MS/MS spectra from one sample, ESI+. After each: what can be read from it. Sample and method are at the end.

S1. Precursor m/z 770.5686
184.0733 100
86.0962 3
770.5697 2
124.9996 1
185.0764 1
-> C43H81NO8P+; most likely C43H80NO8P as [M+H]+. No structure assigned. Likely class: Glycerophospholipids. RT = 10.8 min Collision energy 30.
Assigned peaks: 770.5697: C43H81NO8P+ precursor; 184.0733: C5H15NO4P+

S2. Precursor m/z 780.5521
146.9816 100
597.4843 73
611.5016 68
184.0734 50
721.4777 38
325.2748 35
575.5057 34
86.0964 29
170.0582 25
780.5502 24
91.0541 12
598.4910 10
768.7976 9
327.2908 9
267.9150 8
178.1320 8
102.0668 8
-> C42H80NNaO8P+; most likely C42H80NO8P as [M+Na]+. No structure assigned. Likely class: Glycerophospholipids. RT = 10.7 min Collision energy 30.
Assigned peaks: 780.5502: C42H80NNaO8P+ precursor; 721.4777: C39H71NaO8P+ loss of C3H9N; 598.4910: C33H70NNaO4P+; 575.5057: C40H65NO+•; 325.2748: C23H35N+•; 146.9816: C2H5NaO4P+; 91.0541: C7H7+; 86.0964: C5H12N+

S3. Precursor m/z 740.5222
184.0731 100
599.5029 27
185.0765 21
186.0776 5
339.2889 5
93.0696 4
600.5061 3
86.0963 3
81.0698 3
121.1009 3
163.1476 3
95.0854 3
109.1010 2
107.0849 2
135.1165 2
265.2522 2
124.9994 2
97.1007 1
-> Composition C41H75NO8P+; not identified further. Likely class: Glycerophospholipids. RT = 10.7 min Collision energy 30.
Assigned peaks: 599.5029: C39H67O4+; 339.2889: C21H39O3+; 184.0731: C5H15NO4P+

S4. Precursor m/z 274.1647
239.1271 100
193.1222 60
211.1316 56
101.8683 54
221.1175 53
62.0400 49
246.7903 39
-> C13H24NO5+; most likely C13H20O5 as [M+NH4]+. No structure assigned. RT = 10.7 min Collision energy 30.
Assigned peaks: 239.1271: C13H19O4+ loss of H2O + NH3; 221.1175: C13H17O3+ loss of 2 H2O + NH3; 211.1316: C12H19O3+ loss of CH5NO2; 193.1222: C12H17O2+ loss of CH7NO3

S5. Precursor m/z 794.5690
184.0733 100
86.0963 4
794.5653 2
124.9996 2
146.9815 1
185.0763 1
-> Composition C45H81NO8P+; not identified further. Likely class: Glycerophospholipids. RT = 10.6 min Collision energy 30.
Assigned peaks: 794.5653: C45H81NO8P+ precursor; 184.0733: C5H15NO4P+

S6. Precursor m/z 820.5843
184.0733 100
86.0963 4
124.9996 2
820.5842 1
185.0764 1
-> C47H83NO8P+; most likely C47H82NO8P as [M+H]+. No structure assigned. Likely class: Glycerophospholipids. RT = 10.7 min Collision energy 30.
Assigned peaks: 820.5842: C47H83NO8P+ precursor; 184.0733: C5H15NO4P+

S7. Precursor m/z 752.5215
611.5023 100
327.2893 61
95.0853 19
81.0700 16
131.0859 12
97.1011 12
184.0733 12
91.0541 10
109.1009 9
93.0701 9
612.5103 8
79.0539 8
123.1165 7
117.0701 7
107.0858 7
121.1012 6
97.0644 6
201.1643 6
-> Composition C42H75NO8P+; not identified further. Likely class: Glycerophospholipids. RT = 10.7 min Collision energy 30.
Assigned peaks: 612.5103: C36H71NO4P+; 611.5023: C40H67O4+; 327.2893: C20H39O3+; 201.1643: C15H21+; 184.0733: C5H15NO4P+; 131.0859: C10H11+; 123.1165: C9H15+; 121.1012: C9H13+; 117.0701: C9H9+; 109.1009: C8H13+; 107.0858: C8H11+; 97.1011: C7H13+; 97.0644: C6H9O+; 95.0853: C7H11+; 93.0701: C7H9+; 91.0541: C7H7+; 81.0700: C6H9+; 79.0539: C6H7+

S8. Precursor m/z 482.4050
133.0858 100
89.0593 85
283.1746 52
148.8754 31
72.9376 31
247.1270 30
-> C25H56NO7+; most likely C25H52O7 as [M+NH4]+. No structure assigned. Likely class: Organooxygen compounds. RT = 10.8 min Collision energy 30.
Assigned peaks: 283.1746: C12H27O7+
Structure candidates for C25H52O7 [M+NH4]+, most likely first: CCCCCCCCCCCCCOCCOCCOCCOCCOCCOCCO (30%); CCCCCCCCCCCC(C)OCCOCCOCCOCCOCCOCCO (in silico) (4%); CC(C)CCCCCCCCCCOCCOCCOCCOCCOCCOCCO (3%); not listed (63%)

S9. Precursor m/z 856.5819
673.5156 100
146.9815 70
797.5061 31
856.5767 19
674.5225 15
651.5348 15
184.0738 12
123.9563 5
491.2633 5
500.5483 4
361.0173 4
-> C48H84NNaO8P+; most likely C48H84NO8P as [M+Na]+. No structure assigned. Likely class: Glycerophospholipids. RT = 10.8 min Collision energy 30.
Assigned peaks: 856.5767: C48H84NNaO8P+ precursor; 797.5061: C45H75NaO8P+ loss of C3H9N; 674.5225: C39H74NNaO4P+; 651.5348: C43H71O4+; 146.9815: C2H5NaO4P+

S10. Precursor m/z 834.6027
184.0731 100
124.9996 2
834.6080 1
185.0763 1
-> Lipid PC 40:6 (C48H84NO8P, [M+H]+); chains and positions are not fixed. RT = 10.7 min Collision energy 30.
Assigned peaks: 834.6080: C48H85NO8P+ precursor; 184.0731: C5H15NO4P+

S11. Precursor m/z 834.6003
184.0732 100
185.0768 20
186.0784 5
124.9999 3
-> Lipid PC 40:6 (C48H84NO8P, [M+H]+); chains and positions are not fixed. RT = 10.7 min Collision energy 30.
Assigned peaks: 184.0732: C5H15NO4P+

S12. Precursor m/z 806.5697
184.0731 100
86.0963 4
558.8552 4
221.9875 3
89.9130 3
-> PC 38:6, C46H80NO8P, [M+H]+; phosphatidylcholine by its class-specific fragments. Only the total of carbons and double bonds is known. RT = 10.8 min Collision energy 30.
Assigned peaks: 184.0731: C5H15NO4P+; 86.0963: C5H12N+

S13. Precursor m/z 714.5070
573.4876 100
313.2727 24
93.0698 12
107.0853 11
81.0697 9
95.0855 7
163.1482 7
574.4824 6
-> phosphatidylethanolamine; PE 34:3; C39H72NO8P; [M+H]+. RT = 10.6 min Collision energy 30.
Assigned peaks: 574.4824: C36H64NO4+; 573.4876: C37H65O4+; 313.2727: C19H37O3+; 163.1482: C12H19+; 107.0853: C8H11+; 95.0855: C7H11+; 93.0698: C7H9+; 81.0697: C6H9+

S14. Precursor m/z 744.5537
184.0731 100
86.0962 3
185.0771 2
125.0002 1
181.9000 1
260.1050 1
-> Composition C41H79NO8P+; not identified further. Likely class: Glycerophospholipids. RT = 10.6 min Collision energy 30.
Assigned peaks: 184.0731: C5H15NO4P+

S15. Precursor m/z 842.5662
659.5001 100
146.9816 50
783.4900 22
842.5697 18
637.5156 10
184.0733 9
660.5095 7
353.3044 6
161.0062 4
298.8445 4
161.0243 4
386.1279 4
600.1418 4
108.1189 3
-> C47H82NNaO8P+; most likely C47H82NO8P as [M+Na]+. No structure assigned. Likely class: Glycerophospholipids. RT = 10.7 min Collision energy 30.
Assigned peaks: 842.5697: C47H82NNaO8P+ precursor; 783.4900: C44H73NaO8P+ loss of C3H9N; 353.3044: C22H41O3+; 146.9816: C2H5NaO4P+

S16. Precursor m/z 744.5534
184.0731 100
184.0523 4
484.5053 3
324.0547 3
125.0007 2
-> Composition C41H79NO8P+; not identified further. Likely class: Glycerophospholipids. RT = 10.7 min Collision energy 30.
Assigned peaks: 184.0731: C5H15NO4P+

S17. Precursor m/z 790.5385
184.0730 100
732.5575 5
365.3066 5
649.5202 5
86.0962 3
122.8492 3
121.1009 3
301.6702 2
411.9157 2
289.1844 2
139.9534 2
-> C45H77NO8P+; most likely C45H76NO8P as [M+H]+. No structure assigned. Likely class: Glycerophospholipids. RT = 10.7 min Collision energy 30.
Assigned peaks: 184.0730: C5H15NO4P+

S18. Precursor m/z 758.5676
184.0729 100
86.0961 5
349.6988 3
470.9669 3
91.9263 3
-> Level 3: PC 34:2 | C42H80NO8P | [M+H]+. RT = 10.6 min Collision energy 30.
Assigned peaks: 184.0729: C5H15NO4P+; 86.0961: C5H12N+

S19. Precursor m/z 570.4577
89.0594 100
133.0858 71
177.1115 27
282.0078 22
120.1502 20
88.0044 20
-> C29H64NO9+; most likely C29H60O9 as [M+NH4]+. No structure assigned. Likely class: Organooxygen compounds. RT = 10.8 min Collision energy 30.
Assigned peaks: 177.1115: C8H17O4+; 133.0858: C6H13O3+; 89.0594: C4H9O2+
Structure candidates for C29H60O9 [M+NH4]+, most likely first: CCCCCCCCCCCC(C)OCCOCCOCCOCCOCCOCCOCCOCCO (26%); CCCCCCCCCCCCCOCCOCCOCCOCCOCCOCCOCCOCCO (14%); CCCCCCCCCCC(CC)OCCOCCOCCOCCOCCOCCOCCOCCO (in silico) (4%); CCCCCCC(CCCCCC)OCCOCCOCCOCCOCCOCCOCCOCCO (in silico) (3%); not listed (53%)

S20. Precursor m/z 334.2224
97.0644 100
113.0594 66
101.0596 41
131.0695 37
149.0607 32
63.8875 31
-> Composition C16H32NO6+; not identified further. RT = 10.8 min Collision energy 30.
Assigned peaks: 131.0695: C6H11O3+; 113.0594: C6H9O2+; 101.0596: C5H9O2+; 97.0644: C6H9O+

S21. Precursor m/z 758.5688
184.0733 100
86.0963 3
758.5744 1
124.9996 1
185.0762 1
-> Lipid PC 34:2 (C42H80NO8P, [M+H]+); chains and positions are not fixed. RT = 10.7 min Collision energy 30.
Assigned peaks: 758.5744: C42H81NO8P+ precursor; 184.0733: C5H15NO4P+

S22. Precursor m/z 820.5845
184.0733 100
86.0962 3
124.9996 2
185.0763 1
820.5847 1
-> C47H83NO8P+; most likely C47H82NO8P as [M+H]+. No structure assigned. Likely class: Glycerophospholipids. RT = 10.8 min Collision energy 30.
Assigned peaks: 820.5847: C47H83NO8P+ precursor; 184.0733: C5H15NO4P+

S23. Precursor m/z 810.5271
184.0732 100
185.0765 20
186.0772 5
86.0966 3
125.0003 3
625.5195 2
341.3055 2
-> Composition C44H77NO10P+; not identified further. Likely class: Glycerophospholipids. RT = 10.8 min Collision energy 30.
Assigned peaks: 184.0732: C5H15NO4P+
Structure candidates, most likely first: CCCCCCCCCCCCCCCC(=O)OCC(COP(=O)([O-])OCC[N+](C)(C)C)OC(=O)CCCC=CCC1C=CC(=O)C1=CC1OC1CCCCC as [M+H]+ (10%); CCCCCC(=O)C=CC=CCCCCCCCC(=O)OCC(COP(=O)(O)OCC[N+](C)(C)C)OC(=O)CCCCCCCCc1oc(CCC)c(C)c1C as [M+H]+ (9%); CCC=CCC(O)C=CC=CCCCCCCCC(=O)OC(COC(=O)CCCCCCCCc1oc(CCC)c(C)c1C)COP(=O)(O)OCC[N+](C)(C)C as [M+H]+ (7%); CCC=CCC=CC=CC(O)CCCCCCCC(=O)OC(COC(=O)CCCCCCCCc1oc(CCC)c(C)c1C)COP(=O)(O)OCC[N+](C)(C)C as [M+H]+ (7%); CCCCCC=CC=CC(=O)CCCCCCCC(=O)OCC(COP(=O)(O)OCC[N+](C)(C)C)OC(=O)CCCCCCCCc1oc(CCC)c(C)c1C as [M+H]+ (7%); not listed (60%)

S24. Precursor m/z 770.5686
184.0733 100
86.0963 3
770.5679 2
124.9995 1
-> Composition C43H81NO8P+; not identified further. Likely class: Glycerophospholipids. RT = 10.7 min Collision energy 30.
Assigned peaks: 770.5679: C43H81NO8P+ precursor; 184.0733: C5H15NO4P+

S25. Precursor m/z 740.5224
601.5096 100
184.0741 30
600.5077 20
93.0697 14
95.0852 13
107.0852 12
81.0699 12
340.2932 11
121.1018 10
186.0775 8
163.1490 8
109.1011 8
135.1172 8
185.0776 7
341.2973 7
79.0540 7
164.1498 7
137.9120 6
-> Composition C41H75NO8P+; not identified further. Likely class: Glycerophospholipids. RT = 10.8 min Collision energy 30.
Assigned peaks: 135.1172: C10H15+; 121.1018: C9H13+; 109.1011: C8H13+; 107.0852: C8H11+; 95.0852: C7H11+; 93.0697: C7H9+; 81.0699: C6H9+; 79.0540: C6H7+

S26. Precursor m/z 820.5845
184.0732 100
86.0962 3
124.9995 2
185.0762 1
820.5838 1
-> C47H83NO8P+; most likely C47H82NO8P as [M+H]+. No structure assigned. Likely class: Glycerophospholipids. RT = 10.6 min Collision energy 30.
Assigned peaks: 820.5838: C47H83NO8P+ precursor; 184.0732: C5H15NO4P+

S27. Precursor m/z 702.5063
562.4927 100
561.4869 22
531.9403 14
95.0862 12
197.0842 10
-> Composition C38H73NO8P+; not identified further. Likely class: Glycerophospholipids. RT = 10.7 min Collision energy 30.
Assigned peaks: 562.4927: C36H66O4+•; 561.4869: C36H65O4+; 95.0862: C7H11+

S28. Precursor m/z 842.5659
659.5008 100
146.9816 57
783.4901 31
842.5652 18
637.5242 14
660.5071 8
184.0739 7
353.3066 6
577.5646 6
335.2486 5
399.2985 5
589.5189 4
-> C47H82NNaO8P+; most likely C47H82NO8P as [M+Na]+. No structure assigned. Likely class: Glycerophospholipids. RT = 10.6 min Collision energy 30.
Assigned peaks: 842.5652: C47H82NNaO8P+ precursor; 783.4901: C44H73NaO8P+ loss of C3H9N; 589.5189: C38H69O4+; 399.2985: C21H45NaO3P+; 146.9816: C2H5NaO4P+

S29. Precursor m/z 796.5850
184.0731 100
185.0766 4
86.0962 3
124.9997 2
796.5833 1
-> C45H83NO8P+; most likely C45H82NO8P as [M+H]+. No structure assigned. Likely class: Glycerophospholipids. RT = 10.7 min Collision energy 30.
Assigned peaks: 796.5833: C45H83NO8P+ precursor; 184.0731: C5H15NO4P+

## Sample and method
Organism or sample type: Caenorhabditis elegans
Acquired on: Thermo Orbitrap ID-X Tribrid
Study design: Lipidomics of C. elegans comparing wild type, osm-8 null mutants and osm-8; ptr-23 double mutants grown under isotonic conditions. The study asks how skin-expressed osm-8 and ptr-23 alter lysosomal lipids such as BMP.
Sample metadata: method: positive mode lipidomics, C18; time: day 1 adult; material: whole worms (day 1 adults); genotype: osm-8(dr170) ptr-23(dr180) double mutant; medium: NGM plates with OP50, 51 mM NaCl
Title: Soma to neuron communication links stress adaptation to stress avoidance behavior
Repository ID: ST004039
